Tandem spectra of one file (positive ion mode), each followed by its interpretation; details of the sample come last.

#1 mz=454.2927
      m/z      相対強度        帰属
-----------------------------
  98.9835         3
 109.1010         3
 155.0096         4 C3H8O5P+
 173.0193         2
 239.2364         3
 282.2782        16 C18H36NO+
 283.2818         3
 313.2731       100 C19H37O3+
 314.2762        17
 315.2788         3
-> Level 3: LPE 16:0 | C21H44NO7P | [M+H]+. Branching and the place of the chain on the backbone are not determined. RT 8.7 min.

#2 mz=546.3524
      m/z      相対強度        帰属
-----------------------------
 104.1073        34 C5H14NO+
 146.9810        33 C2H5NaO4P+
 184.0726        13
 341.3043        29 C21H41O3+
 342.3058        12
 487.2783       100 C23H45NaO7P+ (loss of C3H9N)
 488.2818        26
 489.2828         7
 506.3586         8
 546.3523        20 precursor
-> Level 3: C26H54NO7P | [M+Na]+ | LPC 18:0 or isomer. Belongs to lysophosphatidylcholine. RT 9.5 min.

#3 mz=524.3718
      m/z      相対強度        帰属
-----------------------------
 104.1072        17 C5H14NO+
 124.9999         6 C2H6O4P+
 166.0627         1
 184.0739       100
 185.0760         6
 258.1094         3
 341.3045         4 C21H41O3+
 506.3592         4
 524.3703        17 precursor
-> Fragments are those of a lysophosphatidylcholine. Mass fits LPC 18:0, C26H54NO7P, as [M+H]+. The spectrum gives chain length, not branching or attachment site. RT 9.5 min.

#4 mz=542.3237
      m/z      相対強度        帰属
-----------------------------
 104.1063        24 C5H14NO+
 124.9982        21 C2H6O4P+
 149.0260        16
 152.0610        16
 155.0875        15
 184.0718       100 C5H15NO4P+
 309.8834        20
 464.2990        18
 481.2329        27
 539.2854        16
-> Lipid: LPC 20:5 (C28H48NO7P, [M+H]+). RT 8.2 min.

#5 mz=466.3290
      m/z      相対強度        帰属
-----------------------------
 155.0099        10 C3H8O5P+
 294.3151       100 C20H40N+
 295.3185        21
 296.3224         3
 312.3249        25 C20H42NO+
 313.3279         7
 392.2921         6 C20H43NO4P+ (loss of C3H6O2)
 448.3164         7 C23H47NO5P+ (loss of H2O)
 449.3192         2
 466.3272        11 precursor
-> Composition C23H49NO6P+; not identified further. Class: Glycerophospholipids. Estimated probability 1.00. RT 9.6 min.

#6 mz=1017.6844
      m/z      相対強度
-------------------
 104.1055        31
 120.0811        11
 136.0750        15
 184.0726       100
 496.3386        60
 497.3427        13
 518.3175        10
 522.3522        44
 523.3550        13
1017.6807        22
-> No annotation. RT 8.8 min.

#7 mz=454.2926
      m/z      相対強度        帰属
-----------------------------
  98.9838         3
 109.1013         2
 155.0096         6 C3H8O5P+
 173.0203         2
 239.2371         4
 282.2786        20 C18H36NO+
 283.2800         4
 313.2733       100 C19H37O3+
 314.2762        21
 315.2777         4
-> [M+H]+ of LPE 16:0, C21H44NO7P (rule-based lipid annotation). RT 8.6 min.

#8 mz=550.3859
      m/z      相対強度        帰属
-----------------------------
 104.1065        19 C5H14NO+
 124.9997         7 C2H6O4P+
 184.0732       100 C5H15NO4P+
 185.0765         7
 258.1107         3
 367.3210         4
 368.3210         2
 532.3754         3
 533.3767         3
 550.3851        18 precursor
-> Fragments are those of a lysophosphatidylcholine. Mass fits LPC 20:1, C28H56NO7P, as [M+H]+. Double-bond position and branching are not determined. RT 9.6 min.

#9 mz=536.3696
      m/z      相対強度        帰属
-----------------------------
 104.1078        15 C5H14NO+
 105.0713         6   C8H9+
 124.9994         8 C2H6O4P+
 184.0741       100
 185.0750         8
 225.1903         5
 304.0533         6
 318.8812         6
 359.1604         5
 536.3701        15 precursor
-> LPC 19:1, C27H54NO7P, [M+H]+; lysophosphatidylcholine by its class-specific fragments. RT 9.3 min.

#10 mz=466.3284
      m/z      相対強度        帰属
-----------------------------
 155.0073         8
 292.2990        10 C20H38N+
 294.3149       100 C20H40N+
 295.3174        16
 312.3235        34 C20H42NO+
 313.3272        11
 448.3178         7 C23H47NO5P+ (loss of H2O)
 463.3004        13
 464.3059         9
 466.3264        13 precursor
-> Ion C23H49NO6P+, likely [M+H]+ of C23H48NO6P; structure open. Class: Glycerophospholipids. Estimated probability 0.93. RT 9.5 min.
Chance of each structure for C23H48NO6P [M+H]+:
- 9% CCCCCCCCC=CCCCCCCCCNCCOP(=O)(O)OCC(O)CO (in silico)
- 91% other

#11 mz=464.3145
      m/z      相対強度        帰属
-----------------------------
  98.9845         3
 155.0103         7 C3H8O5P+
 292.2996       100 C20H38N+
 293.3022        21
 294.3064         2
 310.3096        27 C20H40NO+
 311.3129         5
 390.2759         7 C20H41NO4P+ (loss of C3H6O2)
 446.3026         7 C23H45NO5P+ (loss of H2O)
 464.3127        10 precursor
-> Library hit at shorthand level: LPE O-18:2 | C23H46NO6P | [M+H]+. Class: ether lysophosphatidylethanolamine. RT 9.1 min.

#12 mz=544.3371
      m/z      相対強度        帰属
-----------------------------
 104.1072        32 C5H14NO+
 105.1105         4
 146.9817        26 C2H5NaO4P+
 184.0721         7
 339.2889        22
 340.2910         4
 485.2633       100 C23H43NaO7P+ (loss of C3H9N)
 486.2661        24
 487.2691         5
 544.3366        19 precursor
-> Ion C26H52NNaO7P+, likely [M+Na]+ of C26H52NO7P; structure open. Class: Glycerophospholipids. Estimated probability 0.98. RT 8.9 min.

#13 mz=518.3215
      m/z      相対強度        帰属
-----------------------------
 104.1070        30 C5H14NO+
 146.9816        20 C2H5NaO4P+
 184.0729         6
 313.2729        19 C19H37O3+
 314.2762         5
 415.2211         3
 459.2483       100 C21H41NaO7P+ (loss of C3H9N)
 460.2506        23
 461.2517         4
 518.3203        13 precursor
-> [M+Na]+ of LPC 16:0, C24H50NO7P. Estimated probability 0.96. RT 8.7 min.

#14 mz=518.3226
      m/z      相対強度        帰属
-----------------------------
 104.1064        20 C5H14NO+
 105.1100         2
 125.0005         9 C2H6O4P+
 166.0637         2
 184.0731       100 C5H15NO4P+
 185.0753         6
 258.1091         4
 335.2554         3
 500.3115         5 C26H47NO6P+ (loss of H2O)
 518.3224        13 precursor
-> Fragments are those of a lysophosphatidylcholine. Mass fits LPC 18:3, C26H48NO7P, as [M+H]+. The chain is known only by its carbons and double bonds. RT 8.1 min.

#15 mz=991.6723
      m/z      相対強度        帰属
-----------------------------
 104.1074        11 C5H14NO+
 184.0733        25
 185.0763         1
 478.3281         4
 479.3312         1
 496.3405       100
 497.3426        23
 498.3446         4
 510.3530         1
 991.6721        11 precursor
-> Composition C48H101N2O14P2+; not identified further. Estimated probability 0.98. RT 8.7 min.

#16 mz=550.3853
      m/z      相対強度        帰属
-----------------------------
 104.1080        12 C5H14NO+
 125.0003         4
 184.0732       100 C5H15NO4P+
 185.0770         8
 258.1065         4
 285.9541         7
 341.3043         4 C21H41O3+
 367.3165         6
 532.3843         4
 550.3829         9 precursor
-> Level 3: LPC 20:1 | C28H56NO7P | [M+H]+. RT 9.6 min.

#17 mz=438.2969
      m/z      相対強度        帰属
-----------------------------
  98.9843         2  H4O4P+
 155.0098         7 C3H8O5P+
 266.2834       100 C18H36N+
 267.2863        18
 268.2917         2
 284.2932        24 C18H38NO+
 285.2970         4
 364.2600         6 C18H39NO4P+ (loss of C3H6O2)
 420.2842         5 C21H43NO5P+ (loss of H2O)
 438.2961        10 precursor
-> C21H44NO6P, seen as [M+H]+: LPE O-16:1. Double-bond position and branching are not determined. RT 8.8 min.

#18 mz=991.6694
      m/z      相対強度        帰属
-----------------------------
 104.1046         4
 120.0824         4
 129.1008         4
 136.0748         3
 184.0730       100 C5H15NO4P+
 185.0774         5
 478.3293         3
 496.3382        51
 497.3427        15
 991.6736        12 precursor
-> Composition C48H101N2O14P2+; not identified further. Class: Glycerophospholipids. Estimated probability 0.98. RT 8.6 min.

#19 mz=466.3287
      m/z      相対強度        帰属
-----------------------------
  98.9825         3
 155.0092        10 C3H8O5P+
 294.3147       100 C20H40N+
 295.3181        23
 296.3214         4
 312.3250        30 C20H42NO+
 313.3278         6
 392.2902         8 C20H43NO4P+ (loss of C3H6O2)
 448.3173         6 C23H47NO5P+ (loss of H2O)
 466.3283        13 precursor
-> Composition C23H49NO6P+; not identified further. Class: Glycerophospholipids. Estimated probability 1.00. RT 9.6 min.

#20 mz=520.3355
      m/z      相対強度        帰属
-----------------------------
 104.1063        17 C5H14NO+
 105.1089         1
 124.9986         7 C2H6O4P+
 166.0605         2
 184.0721       100 C5H15NO4P+
 185.0744         5
 258.1072         2
 337.2695         3
 502.3233         3
 520.3336        13 precursor
-> LPC 18:2, C26H50NO7P, [M+H]+; lysophosphatidylcholine by its class-specific fragments. RT 8.5 min.

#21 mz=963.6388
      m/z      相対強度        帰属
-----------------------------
 136.0754        10 C8H10NO+
 216.0615        17 C5H15NO6P+
 310.3101        11 C20H40NO+
 341.3042       100
 342.3079        36
 421.2723         7
 464.3095        35
 482.3232        95
 483.3254        19
 484.3272        10
-> Composition C46H97N2O14P2+; not identified further. Class: Glycerophospholipids. Estimated probability 0.95. RT 9.4 min.

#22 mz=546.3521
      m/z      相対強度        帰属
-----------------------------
 104.1068        44 C5H14NO+
 146.9814        39 C2H5NaO4P+
 184.0723         9
 341.3039        33 C21H41O3+
 342.3053         9
 487.2793       100 C23H45NaO7P+ (loss of C3H9N)
 488.2806        33
 489.2773        10
 506.3574        10
 546.3507        35 precursor
-> Tentative: LPC 18:0 (C26H54NO7P, [M+Na]+). Class: lysophosphatidylcholine. RT 9.4 min.

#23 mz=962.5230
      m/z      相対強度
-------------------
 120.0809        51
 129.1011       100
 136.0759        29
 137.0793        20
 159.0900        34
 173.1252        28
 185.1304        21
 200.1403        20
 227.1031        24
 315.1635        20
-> Unknown. RT 7.1 min.

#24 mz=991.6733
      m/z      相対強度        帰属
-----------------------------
 104.1074        12 C5H14NO+
 184.0737        24
 185.0773         1
 478.3289         4
 479.3315         1
 496.3408       100
 497.3429        26
 498.3448         4
 599.4382         1
 991.6721        13 precursor
-> Composition C48H101N2O14P2+; not identified further. Class: Glycerophospholipids. Estimated probability 0.98. RT 8.7 min.

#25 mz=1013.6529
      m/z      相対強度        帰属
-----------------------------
 104.1070        28 C5H14NO+
 105.1102         2
 184.0721         4
 459.2480        34
 460.2519         7
 496.3391         9
 518.3210       100
 519.3234        24
 520.3281         3
1013.6537        13 precursor
-> Composition C48H100N2NaO14P2+; not identified further. Class: Glycerophospholipids. Estimated probability 0.99. RT 8.7 min.

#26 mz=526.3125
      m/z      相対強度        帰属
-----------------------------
 104.1069        15 C5H14NO+
 155.0101        24 C3H8O5P+
 173.0195        14 C3H10O6P+
 184.0728        97 C5H15NO4P+
 185.0754         7
 267.2674         9 C18H35O+
 341.3036       100 C21H41O3+
 342.3067        28
 354.2995        20 C21H40NO3+
 524.3684        11
-> [M+H]+ of LPS 18:0, C24H48NO9P. Estimated probability 0.94. RT 9.7 min.

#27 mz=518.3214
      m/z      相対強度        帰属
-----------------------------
 104.1071        27 C5H14NO+
 146.9816        19 C2H5NaO4P+
 184.0727         8
 313.2727        23 C19H37O3+
 314.2755         5
 415.2223         3
 459.2478       100 C21H41NaO7P+ (loss of C3H9N)
 460.2505        21
 461.2541         4
 518.3213        15 precursor
-> [M+Na]+ of LPC 16:0, C24H50NO7P. Estimated probability 0.96. RT 8.7 min.

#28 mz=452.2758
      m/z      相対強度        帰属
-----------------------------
  95.0856        12  C7H11+
 149.1256         9
 184.0711         9 C5H15NO4P+
 216.0660        11
 280.2620        13 C18H34NO+
 281.2665        10
 311.2550       100 C19H35O3+
 312.2594        10
 331.2151         8
 338.0269        10
-> Composition C21H43NO7P+; not identified further. Class: Glycerophospholipids. Estimated probability 0.92. RT 8.1 min.

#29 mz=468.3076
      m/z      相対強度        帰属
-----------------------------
 104.1069        20 C5H14NO+
 125.0000        10 C2H6O4P+
 166.0630         3
 184.0728       100 C5H15NO4P+
 185.0767         6
 186.0761         3
 285.2403         6 C17H33O3+
 286.2433         2
 450.2949         5 C22H45NO6P+ (loss of H2O)
 468.3076        10 precursor
-> Level 3: LPC 14:0 | C22H46NO7P | [M+H]+. RT 7.9 min.

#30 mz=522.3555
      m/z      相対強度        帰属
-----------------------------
 104.1063        15 C5H14NO+
 124.9997         4 C2H6O4P+
 155.0101         7 C3H8O5P+
 173.0194         6 C3H10O6P+
 184.0735       100
 185.0740         4
 265.2491         6
 339.2876        30 C21H39O3+
 340.2923         7
 352.2838         6 C21H38NO3+
-> [M+H]+ of LPC 18:1, C26H52NO7P (rule-based lipid annotation). RT 9.3 min.

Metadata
Sample origin: Homo sapiens
Acquired on: maXis
Preparation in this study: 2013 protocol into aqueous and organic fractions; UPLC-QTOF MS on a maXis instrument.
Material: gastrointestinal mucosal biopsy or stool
Method: aqueous extract, maXis
Title: Human dataset
Tags: Human, Gastrointestinal tract
MassIVE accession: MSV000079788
